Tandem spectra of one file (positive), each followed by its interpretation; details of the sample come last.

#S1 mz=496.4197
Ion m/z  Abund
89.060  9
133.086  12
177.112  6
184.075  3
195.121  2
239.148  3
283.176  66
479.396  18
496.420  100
C26H58NO7+; most likely C26H54O7 as [M+NH4]+. No structure assigned. Retention 145 s.
Annotated peaks: 496.420 precursor; 479.396 C26H55O7+ (loss of NH3); 283.176 C12H27O7+; 239.148 C10H23O6+
Ranked candidates for C26H54O7 [M+NH4]+: 0.30 3,6,9,12,15,18-Hexaoxadotriacontan-1-ol, CCCCCCCCCCCCCCOCCOCCOCCOCCOCCOCCO; 0.07 CCCCCCCCCCCCC(C)OCCOCCOCCOCCOCCOCCO (in silico); 0.63 none of these

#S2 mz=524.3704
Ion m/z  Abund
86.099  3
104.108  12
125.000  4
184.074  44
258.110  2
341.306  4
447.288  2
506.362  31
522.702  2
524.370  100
Lipid: LPC 18:0 (C26H54NO7P, [M+H]+). Retention 145 s.
Annotated peaks: 524.370 precursor; 506.362 C26H53NO6P+ (loss of H2O); 447.288 C23H44O6P+ (loss of C3H11NO); 341.306 C21H41O3+ (loss of C5H14NO4P); 258.110 C8H21NO6P+; 184.074 C5H15NO4P+; 125.000 C2H6O4P+

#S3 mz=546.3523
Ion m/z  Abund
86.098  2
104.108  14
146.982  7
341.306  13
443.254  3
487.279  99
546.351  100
[M+Na]+ of LPC 18:0, C26H54NO7P; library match, given at the level the spectrum supports. Retention 145 s.
Annotated peaks: 546.351 precursor; 487.279 C23H45NaO7P+ (loss of C3H9N); 443.254 C21H41NaO6P+ (loss of C5H13NO); 341.306 C21H41O3+; 146.982 C2H5NaO4P+

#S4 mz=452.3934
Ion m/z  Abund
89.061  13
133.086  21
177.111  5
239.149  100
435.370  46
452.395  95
C24H54NO6+; most likely C24H50O6 as [M+NH4]+. No structure assigned. Retention 152 s.
Annotated peaks: 452.395 precursor; 435.370 C24H51O6+ (loss of NH3); 239.149 C10H23O6+
Ranked candidates for C24H50O6 [M+NH4]+: 0.43 CCCCCCCCCCCCCCOCCOCCOCCOCCOCCO; 0.05 CCCCCCCCCCCCC(C)OCCOCCOCCOCCOCCO (in silico); 0.52 none of these

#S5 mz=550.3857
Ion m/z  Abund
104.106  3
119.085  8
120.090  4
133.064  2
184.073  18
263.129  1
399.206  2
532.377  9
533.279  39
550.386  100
Fragments are those of a lysophosphatidylcholine. Mass fits LPC 20:1, C28H56NO7P, as [M+H]+. The chain is known only by its carbons and double bonds. Retention 152 s.
Annotated peaks: 550.386 precursor; 532.377 C28H55NO6P+ (loss of H2O); 184.073 C5H15NO4P+; 119.085 C9H11+

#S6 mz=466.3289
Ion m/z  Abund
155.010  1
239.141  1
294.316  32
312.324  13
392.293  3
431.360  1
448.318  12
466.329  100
C23H49NO6P+; most likely C23H48NO6P as [M+H]+. No structure assigned. Retention 174 s.
Annotated peaks: 466.329 precursor; 448.318 C23H47NO5P+ (loss of H2O); 392.293 C20H43NO4P+ (loss of C3H6O2); 294.316 C20H40N+ (loss of C3H9O6P)

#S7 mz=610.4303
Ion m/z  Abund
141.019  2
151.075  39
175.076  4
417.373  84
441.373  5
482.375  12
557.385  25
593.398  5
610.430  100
C34H60NO8+; most likely C34H56O8 as [M+NH4]+. No structure assigned. Retention 181 s.
Annotated peaks: 610.430 precursor; 557.385 C34H53O6+ (loss of 2 H2O + NH3); 482.375 C32H50O3+•; 441.373 C30H49O2+ (loss of C4H11NO6); 417.373 C28H49O2+ (loss of C6H11NO6); 175.076 C11H11O2+; 151.075 C9H11O2+
Ranked candidates for C34H56O8 [M+NH4]+: 0.19 Cc1c(OC2OC(C(=O)O)C(O)C(O)C2O)cc2c(c1C)OC(C)(CCCC(C)CCCC(C)CCCC(C)C)CC2 (in silico); 0.81 none of these

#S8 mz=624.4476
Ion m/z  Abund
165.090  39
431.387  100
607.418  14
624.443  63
C35H62NO8+; most likely C35H58O8 as [M+NH4]+. No structure assigned. Retention 187 s.
Annotated peaks: 624.443 precursor; 607.418 C35H59O8+ (loss of NH3); 431.387 C29H51O2+ (loss of C6H11NO6); 165.090 C10H13O2+
Ranked candidates for C35H58O8 [M+NH4]+: 0.23 Cc1c(C)c2c(c(C)c1OC1OC(C(=O)O)C(O)C(O)C1O)CCC(C)(CCCC(C)CCCC(C)CCCC(C)C)O2 (in silico); 0.77 none of these

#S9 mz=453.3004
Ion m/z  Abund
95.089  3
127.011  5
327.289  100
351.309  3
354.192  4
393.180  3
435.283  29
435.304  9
No confident match or formula. Retention 191 s.

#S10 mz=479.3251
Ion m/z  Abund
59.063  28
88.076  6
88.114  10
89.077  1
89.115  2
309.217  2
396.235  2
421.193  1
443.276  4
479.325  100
Unknown. Retention 195 s.

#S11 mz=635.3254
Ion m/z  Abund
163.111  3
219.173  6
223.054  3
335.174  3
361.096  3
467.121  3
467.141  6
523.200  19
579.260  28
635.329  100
Unknown. Retention 222 s.

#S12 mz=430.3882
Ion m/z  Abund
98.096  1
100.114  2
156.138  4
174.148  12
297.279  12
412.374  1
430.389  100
C25H52NO4+; most likely C25H51NO4 as [M+H]+. No structure assigned. Retention 254 s.
Annotated peaks: 430.389 precursor; 297.279 C19H37O2+ (loss of C6H15NO2); 174.148 C9H20NO2+; 156.138 C9H18NO+; 98.096 C6H12N+
Ranked candidates for C25H51NO4 [M+H]+: 0.17 CCCCCCCCCCCCCCCC(=O)OC(C)CN(CC(C)O)CC(C)O (in silico); 0.83 none of these

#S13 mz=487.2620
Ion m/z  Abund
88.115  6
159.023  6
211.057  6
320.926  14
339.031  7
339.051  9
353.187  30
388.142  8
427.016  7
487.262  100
Not annotated. Retention 259 s.

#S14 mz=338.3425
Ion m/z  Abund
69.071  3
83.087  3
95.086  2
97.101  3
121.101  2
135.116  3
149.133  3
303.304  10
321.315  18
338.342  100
[M+H]+ of FA 22:1 amide, C22H43NO; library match, given at the level the spectrum supports. Retention 267 s.
Annotated peaks: 338.342 precursor; 321.315 C22H41O+ (loss of NH3); 303.304 C22H39+ (loss of H2O + NH3); 149.133 C11H17+ (loss of C11H27NO); 135.116 C10H15+; 121.101 C9H13+; 97.101 C7H13+; 95.086 C7H11+; 83.087 C6H11+

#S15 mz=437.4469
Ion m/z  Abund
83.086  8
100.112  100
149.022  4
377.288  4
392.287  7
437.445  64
C28H57N2O+; most likely C28H56N2O as [M+H]+. No structure assigned. Retention 268 s.
Annotated peaks: 437.445 precursor; 100.112 C6H14N+; 83.086 C6H11+

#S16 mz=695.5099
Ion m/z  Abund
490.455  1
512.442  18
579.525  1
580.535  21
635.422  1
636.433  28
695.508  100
Lipid SM 32:2;O2 (C37H73N2O6P, [M+Na]+); chains and positions are not fixed. Retention 269 s.
Annotated peaks: 695.508 precursor; 636.433 C34H64NNaO6P+ (loss of C3H9N)

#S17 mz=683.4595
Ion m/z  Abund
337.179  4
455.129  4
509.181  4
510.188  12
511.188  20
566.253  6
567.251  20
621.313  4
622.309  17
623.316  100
No annotation. Retention 276 s.

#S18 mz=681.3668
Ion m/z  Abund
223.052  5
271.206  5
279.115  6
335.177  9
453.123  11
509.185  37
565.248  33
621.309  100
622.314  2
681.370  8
Unknown. Retention 281 s.

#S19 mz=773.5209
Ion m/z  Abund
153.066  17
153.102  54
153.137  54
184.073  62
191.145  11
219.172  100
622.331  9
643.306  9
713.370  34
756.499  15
Unknown. Retention 282 s.

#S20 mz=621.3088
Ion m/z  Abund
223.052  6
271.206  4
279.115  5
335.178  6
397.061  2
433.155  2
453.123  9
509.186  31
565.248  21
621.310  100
C33H51O7P2+; most likely C33H50O7P2 as [M+H]+. No structure assigned. Retention 287 s.
Annotated peaks: 621.310 precursor; 565.248 C29H43O7P2+ (loss of C4H8); 509.186 C25H35O7P2+ (loss of C8H16); 453.123 C21H27O7P2+ (loss of C12H24); 433.155 C19H31O7P2+ (loss of C14H20); 397.061 C17H19O7P2+; 335.178 C19H28O3P+; 279.115 C15H20O3P+; 271.206 C19H27O+; 223.052 C11H12O3P+
Ranked candidates for C33H50O7P2 [M+H]+: 0.30 CC(C)(C)c1ccc(OP2OCC3(CO2)COP(=O)(Oc2ccc(C(C)(C)C)cc2C(C)(C)C)OC3)c(C(C)(C)C)c1; 0.04 CC(C)(C)c1ccc(OP2(=O)OCC3(CO2)COP(=O)(c2ccc(C(C)(C)C)cc2C(C)(C)C)OC3)c(C(C)(C)C)c1 (in silico); 0.66 none of these

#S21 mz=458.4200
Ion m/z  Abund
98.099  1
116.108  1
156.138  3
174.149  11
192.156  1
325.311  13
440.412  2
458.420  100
C27H56NO4+; most likely C27H55NO4 as [M+H]+. No structure assigned. Retention 296 s.
Annotated peaks: 458.420 precursor; 440.412 C27H54NO3+ (loss of H2O); 325.311 C21H41O2+ (loss of C6H15NO2); 174.149 C9H20NO2+; 156.138 C9H18NO+; 116.108 C6H14NO+
Ranked candidates for C27H55NO4 [M+H]+: 0.10 CCCCCCCCCCCCCCCCCC(=O)OC(C)CN(CC(C)O)CC(C)O (in silico); 0.90 none of these

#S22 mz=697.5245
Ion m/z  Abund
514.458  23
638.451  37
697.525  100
Lipid SM 32:1;O2 (C37H75N2O6P, [M+Na]+); chains and positions are not fixed. Retention 304 s.
Annotated peaks: 697.525 precursor; 638.451 C34H66NNaO6P+ (loss of C3H9N); 514.458 C32H61NNaO2+ (loss of C5H14NO4P)

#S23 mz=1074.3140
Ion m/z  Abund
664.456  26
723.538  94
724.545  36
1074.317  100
No annotation. Retention 318 s.

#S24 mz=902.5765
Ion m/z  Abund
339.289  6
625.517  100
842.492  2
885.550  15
C47H85NO13P+; most likely C47H81O13P as [M+NH4]+. No structure assigned. Retention 323 s.
Annotated peaks: 885.550 C47H82O13P+ (loss of NH3); 339.289 C21H39O3+

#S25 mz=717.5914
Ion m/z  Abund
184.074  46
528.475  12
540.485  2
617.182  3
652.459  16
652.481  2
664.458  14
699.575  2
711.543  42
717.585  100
Fragments are those of a sphingomyelin. Mass fits SM 35:1;O2, C40H81N2O6P, as [M+H]+. Retention 325 s.
Annotated peaks: 717.585 precursor; 184.074 C5H15NO4P+

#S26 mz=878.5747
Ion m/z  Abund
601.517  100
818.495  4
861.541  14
Level 3: PI 36:3 | C45H81O13P | [M+NH4]+. Sum composition; the individual chains are not resolved. Retention 325 s.
Annotated peaks: 601.517 C39H69O4+

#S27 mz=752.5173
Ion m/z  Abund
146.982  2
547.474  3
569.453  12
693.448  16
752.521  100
C40H76NNaO8P+; most likely C40H76NO8P as [M+Na]+. No structure assigned. Retention 334 s.
Annotated peaks: 752.521 precursor; 693.448 C37H67NaO8P+ (loss of C3H9N); 146.982 C2H5NaO4P+

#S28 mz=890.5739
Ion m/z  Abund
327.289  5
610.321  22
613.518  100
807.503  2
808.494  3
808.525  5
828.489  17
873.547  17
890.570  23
PI 37:4, C46H81O13P, [M+NH4]+; phosphatidylinositol by its class-specific fragments. Retention 336 s.
Annotated peaks: 890.570 precursor; 873.547 C46H82O13P+ (loss of NH3); 613.518 C40H69O4+; 327.289 C20H39O3+

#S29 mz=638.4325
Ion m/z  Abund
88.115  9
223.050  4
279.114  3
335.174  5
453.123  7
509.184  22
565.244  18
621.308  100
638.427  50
No confident match or formula. Retention 337 s.

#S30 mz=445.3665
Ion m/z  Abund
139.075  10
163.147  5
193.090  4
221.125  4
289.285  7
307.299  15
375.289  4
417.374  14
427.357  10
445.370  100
The ion is C29H49O3+. Retention 354 s.
Annotated peaks: 445.370 precursor; 427.357 C29H47O2+ (loss of H2O); 417.374 C28H49O2+ (loss of CO); 375.289 C24H39O3+ (loss of C5H10); 307.299 C21H39O+ (loss of C8H10O2); 139.075 C8H11O2+

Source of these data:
Organism or sample type: Homo sapiens
Sample metadata: treatment: peak exercise; clinical group: scleroderma with PAH; method: reversed-phase LC-MS, positive mode, QTOF; material: plasma
Data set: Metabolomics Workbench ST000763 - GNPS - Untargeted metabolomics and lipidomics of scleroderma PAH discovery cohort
